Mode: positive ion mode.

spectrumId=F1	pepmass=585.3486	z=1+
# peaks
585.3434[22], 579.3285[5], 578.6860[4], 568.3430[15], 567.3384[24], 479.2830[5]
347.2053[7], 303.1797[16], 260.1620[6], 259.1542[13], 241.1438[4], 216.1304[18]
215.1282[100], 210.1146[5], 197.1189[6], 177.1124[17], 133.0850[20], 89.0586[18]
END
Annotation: Ion C27H53O13+, likely [M+H]+ of C27H52O13; structure open. Retention 3.9 min.
Possible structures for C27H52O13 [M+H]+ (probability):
- O=C(O)CCCCCCCC(=O)OCCOCCOCCOCCOCCOCCOCCOCCOCCO (in silico) (0.17)
- O=C(CCCCCCCC(=O)OCCOCCOCCOCCOCCO)OCCOCCOCCOCCO (in silico) (0.04)
- something else (0.79)
Assigned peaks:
- 89.0586 C4H9O2+
- 215.1282 C11H19O4+
- 241.1438 C13H21O4+
- 259.1542 C13H23O5+
- 303.1797 C15H27O6+
- 347.2053 C17H31O7+
- 479.2830 C23H43O10+
- 567.3384 C27H51O12+ (H2O lost)
- 585.3434 C27H53O13+ precursor

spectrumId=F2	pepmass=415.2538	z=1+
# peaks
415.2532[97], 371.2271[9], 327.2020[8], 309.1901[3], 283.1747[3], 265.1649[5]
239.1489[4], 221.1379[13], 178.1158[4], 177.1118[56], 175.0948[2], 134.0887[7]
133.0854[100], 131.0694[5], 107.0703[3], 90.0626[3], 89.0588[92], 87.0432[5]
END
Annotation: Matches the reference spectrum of Nonaethylene glycol. Formula C18H38O10, ion [M+H]+, structure OCCOCCOCCOCCOCCOCCOCCOCCOCCO. Compound class: Organooxygen compounds. Retention 2.7 min.
Assigned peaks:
- 87.0432 C4H7O2+
- 89.0588 C4H9O2+ (piece *CCOCCO)
- 107.0703 C4H11O3+ (piece *OCCOCCO)
- 131.0694 C6H11O3+
- 221.1379 C10H21O5+ (piece *CCOCCOCCOCCOCCO)
- 239.1489 C10H23O6+ (piece *OCCOCCOCCOCCOCCO)
- 265.1649 C12H25O6+ (piece *CCOCCOCCOCCOCCOCCO)
- 283.1747 C12H27O7+ (piece *OCCOCCOCCOCCOCCOCCO)
- 309.1901 C14H29O7+ (piece *CCOCCOCCOCCOCCOCCOCCO)
- 327.2020 C14H31O8+ (piece *OCCOCCOCCOCCOCCOCCOCCO)
- 371.2271 C16H35O9+ (C2H4O lost)
- 415.2532 C18H39O10+ precursor

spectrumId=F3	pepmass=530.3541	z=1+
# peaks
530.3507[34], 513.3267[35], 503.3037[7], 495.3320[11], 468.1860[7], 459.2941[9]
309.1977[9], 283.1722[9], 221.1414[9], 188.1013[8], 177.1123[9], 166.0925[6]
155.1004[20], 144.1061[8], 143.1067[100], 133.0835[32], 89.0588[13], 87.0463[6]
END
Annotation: Ion formula C24H52NO11+; adduct and structure open. Retention 4.3 min.
Assigned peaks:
- 89.0588 C4H9O2+
- 143.1067 C8H15O2+
- 459.2941 C24H43O8+ (H9NO3 lost)
- 513.3267 C24H49O11+ (NH3 lost)
- 530.3507 C24H52NO11+ precursor

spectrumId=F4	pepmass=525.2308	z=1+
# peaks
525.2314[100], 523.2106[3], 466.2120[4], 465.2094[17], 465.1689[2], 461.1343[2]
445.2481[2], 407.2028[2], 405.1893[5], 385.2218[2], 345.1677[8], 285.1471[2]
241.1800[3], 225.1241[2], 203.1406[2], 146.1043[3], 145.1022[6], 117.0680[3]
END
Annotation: Ion formula C24H38NaO11+; adduct and structure open. Retention 4.8 min.
Assigned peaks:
- 203.1406 C12H20NaO+
- 225.1241 C14H18NaO+
- 241.1800 C14H25O3+
- 345.1677 C18H26NaO5+
- 385.2218 C20H33O7+
- 407.2028 C20H32NaO7+
- 465.2094 C22H34NaO9+ (C2H4O2 lost)
- 525.2314 C24H38NaO11+ precursor

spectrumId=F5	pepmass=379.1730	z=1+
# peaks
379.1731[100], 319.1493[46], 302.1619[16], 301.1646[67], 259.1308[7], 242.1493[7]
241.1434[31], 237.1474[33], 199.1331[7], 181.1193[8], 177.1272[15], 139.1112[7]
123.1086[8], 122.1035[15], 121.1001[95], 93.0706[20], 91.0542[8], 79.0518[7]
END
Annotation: Ion C18H28NaO7+, likely [M+Na]+ of C18H28O7; structure open. Likely class: Carboxylic acids and derivatives. Retention 4.6 min.
Assigned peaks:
- 91.0542 C7H7+
- 93.0706 C7H9+
- 121.1001 C9H13+
- 139.1112 C9H15O+
- 177.1272 C12H17O+
- 181.1193 C9H18NaO2+
- 199.1331 C11H19O3+
- 237.1474 C14H21O3+
- 241.1434 C13H21O4+
- 301.1646 C15H25O6+ (C3H3NaO lost)
- 319.1493 C16H24NaO5+ (C2H4O2 lost)
- 379.1731 C18H28NaO7+ precursor

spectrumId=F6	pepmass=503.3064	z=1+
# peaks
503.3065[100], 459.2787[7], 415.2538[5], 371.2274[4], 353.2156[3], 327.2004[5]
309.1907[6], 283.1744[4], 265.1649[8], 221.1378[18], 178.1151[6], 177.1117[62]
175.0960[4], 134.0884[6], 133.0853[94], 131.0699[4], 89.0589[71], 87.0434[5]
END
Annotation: Neutral formula C22H46O12 ([M+H]+); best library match undecaethylene glycol, SMILES O(CCOCCOCCO)CCOCCOCCOCCOCCOCCOCCOCCO. (Organic oxygen compounds / Organooxygen compounds). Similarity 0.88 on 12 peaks. Retention 2.8 min.
Assigned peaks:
- 87.0434 C4H7O2+
- 89.0589 C4H9O2+ (piece *CCOCCO)
- 131.0699 C6H11O3+
- 175.0960 C8H15O4+
- 221.1378 C10H21O5+ (piece *CCOCCOCCOCCOCCO)
- 265.1649 C12H25O6+ (piece *CCOCCOCCOCCOCCOCCO)
- 283.1744 C12H27O7+ (piece *OCCOCCOCCOCCOCCOCCO)
- 327.2004 C14H31O8+ (piece *OCCOCCOCCOCCOCCOCCOCCO)
- 503.3065 C22H47O12+ precursor

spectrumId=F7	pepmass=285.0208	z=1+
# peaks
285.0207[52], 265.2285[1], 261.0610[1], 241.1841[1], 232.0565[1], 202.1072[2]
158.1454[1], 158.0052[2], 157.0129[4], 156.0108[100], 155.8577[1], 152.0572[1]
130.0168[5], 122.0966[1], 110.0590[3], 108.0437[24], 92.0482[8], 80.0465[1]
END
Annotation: [M+H]+ of Sulfachloropyridazine (C10H9ClN4O2S); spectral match. Nc1ccc(S(=O)(=O)Nc2ccc(Cl)nn2)cc1 Alternative with the same formula: Sulfaclozine (Nc1ccc(S(=O)(=O)Nc2cncc(Cl)n2)cc1). Belongs to Benzene and substituted derivatives. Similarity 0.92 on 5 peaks. Retention 2.8 min.
Assigned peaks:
- 108.0437 C6H6NO+
- 110.0590 C6H8NO+
- 130.0168 C4H5ClN3+
- 156.0108 C6H6NO2S+
- 285.0207 C10H10ClN4O2S+ precursor

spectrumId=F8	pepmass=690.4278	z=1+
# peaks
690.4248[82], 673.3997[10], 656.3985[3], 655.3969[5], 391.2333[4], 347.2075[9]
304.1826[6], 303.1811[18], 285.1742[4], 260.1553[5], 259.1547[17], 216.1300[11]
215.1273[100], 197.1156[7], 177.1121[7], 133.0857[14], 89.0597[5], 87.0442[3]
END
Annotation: Ion C31H64NO15+, likely [M+NH4]+ of C31H60O15; structure open. Retention 4.0 min.
Possible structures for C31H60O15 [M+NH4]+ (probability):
- O=C(O)CCCCCCCC(=O)OCCOCCOCCOCCOCCOCCOCCOCCOCCOCCOCCO (in silico) (0.19)
- something else (0.81)
Assigned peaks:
- 89.0597 C4H9O2+
- 215.1273 C11H19O4+
- 259.1547 C13H23O5+
- 303.1811 C15H27O6+
- 347.2075 C17H31O7+
- 673.3997 C31H61O15+ (NH3 lost)
- 690.4248 C31H64NO15+ precursor

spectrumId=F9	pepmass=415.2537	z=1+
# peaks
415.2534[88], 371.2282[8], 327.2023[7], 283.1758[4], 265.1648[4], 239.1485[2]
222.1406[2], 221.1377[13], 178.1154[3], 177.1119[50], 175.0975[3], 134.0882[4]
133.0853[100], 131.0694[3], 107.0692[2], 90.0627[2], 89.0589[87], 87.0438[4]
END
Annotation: [M+H]+, C18H38O10, OCCOCCOCCOCCOCCOCCOCCOCCOCCO, Nonaethylene glycol [level 2]. Compound class: Organooxygen compounds. Retention 2.6 min.
Assigned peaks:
- 87.0438 C4H7O2+
- 89.0589 C4H9O2+ (piece *CCOCCO)
- 107.0692 C4H11O3+ (piece *OCCOCCO)
- 131.0694 C6H11O3+
- 221.1377 C10H21O5+ (piece *CCOCCOCCOCCOCCO)
- 239.1485 C10H23O6+ (piece *OCCOCCOCCOCCOCCO)
- 265.1648 C12H25O6+ (piece *CCOCCOCCOCCOCCOCCO)
- 283.1758 C12H27O7+ (piece *OCCOCCOCCOCCOCCOCCO)
- 327.2023 C14H31O8+ (piece *OCCOCCOCCOCCOCCOCCOCCO)
- 371.2282 C16H35O9+ (C2H4O lost)
- 415.2534 C18H39O10+ precursor

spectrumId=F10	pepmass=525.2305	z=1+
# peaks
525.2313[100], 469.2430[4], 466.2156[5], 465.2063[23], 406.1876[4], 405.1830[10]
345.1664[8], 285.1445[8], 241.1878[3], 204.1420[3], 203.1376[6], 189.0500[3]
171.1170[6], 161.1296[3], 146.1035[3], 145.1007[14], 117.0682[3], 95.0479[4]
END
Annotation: Ion formula C24H38NaO11+; adduct and structure open. Retention 4.9 min.
Assigned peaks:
- 145.1007 C11H13+
- 171.1170 C13H15+
- 285.1445 C16H22NaO3+
- 345.1664 C18H26NaO5+
- 465.2063 C22H34NaO9+ (C2H4O2 lost)
- 466.2156 C22H35NaO9+•
- 525.2313 C24H38NaO11+ precursor

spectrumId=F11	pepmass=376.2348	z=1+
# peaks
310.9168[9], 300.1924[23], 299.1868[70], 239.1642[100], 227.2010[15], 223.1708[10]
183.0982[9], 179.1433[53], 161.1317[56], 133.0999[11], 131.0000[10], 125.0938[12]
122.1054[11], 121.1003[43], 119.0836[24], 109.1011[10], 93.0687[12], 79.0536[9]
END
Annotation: Ion C18H34NO7+, likely [M+NH4]+ of C18H30O7; structure open. Retention 4.7 min.
Assigned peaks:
- 79.0536 C6H7+
- 93.0687 C7H9+
- 109.1011 C8H13+
- 121.1003 C9H13+
- 161.1317 C12H17+
- 179.1433 C12H19O+
- 227.2010 C14H27O2+
- 239.1642 C14H23O3+

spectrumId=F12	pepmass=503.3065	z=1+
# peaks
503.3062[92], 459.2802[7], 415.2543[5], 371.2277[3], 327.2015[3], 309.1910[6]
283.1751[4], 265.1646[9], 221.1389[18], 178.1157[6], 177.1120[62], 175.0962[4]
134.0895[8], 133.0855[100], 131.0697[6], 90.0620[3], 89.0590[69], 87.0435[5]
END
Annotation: Level 2: undecaethylene glycol | C22H46O12 | [M+H]+ | C(COCCOCCOCCO)OCCOCCOCCOCCOCCOCCOCCO. (Organooxygen compounds). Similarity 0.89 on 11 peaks. Retention 2.8 min.
Assigned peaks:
- 87.0435 C4H7O2+
- 89.0590 C4H9O2+ (piece *CCOCCO)
- 131.0697 C6H11O3+
- 175.0962 C8H15O4+
- 221.1389 C10H21O5+ (piece *CCOCCOCCOCCOCCO)
- 265.1646 C12H25O6+ (piece *CCOCCOCCOCCOCCOCCO)
- 283.1751 C12H27O7+ (piece *OCCOCCOCCOCCOCCOCCO)
- 327.2015 C14H31O8+ (piece *OCCOCCOCCOCCOCCOCCOCCO)
- 503.3062 C22H47O12+ precursor

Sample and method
Sample origin: Homo sapiens
Acquired on: maXis impact HD
Preparation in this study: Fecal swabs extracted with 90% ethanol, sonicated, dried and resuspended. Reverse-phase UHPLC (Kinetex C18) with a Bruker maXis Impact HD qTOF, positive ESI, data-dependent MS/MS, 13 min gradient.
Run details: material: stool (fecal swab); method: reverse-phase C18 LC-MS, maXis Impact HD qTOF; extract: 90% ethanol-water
Data set: American Gut Phase 1 - Metabolomics
Keywords: human, stool, fecal, metabolome
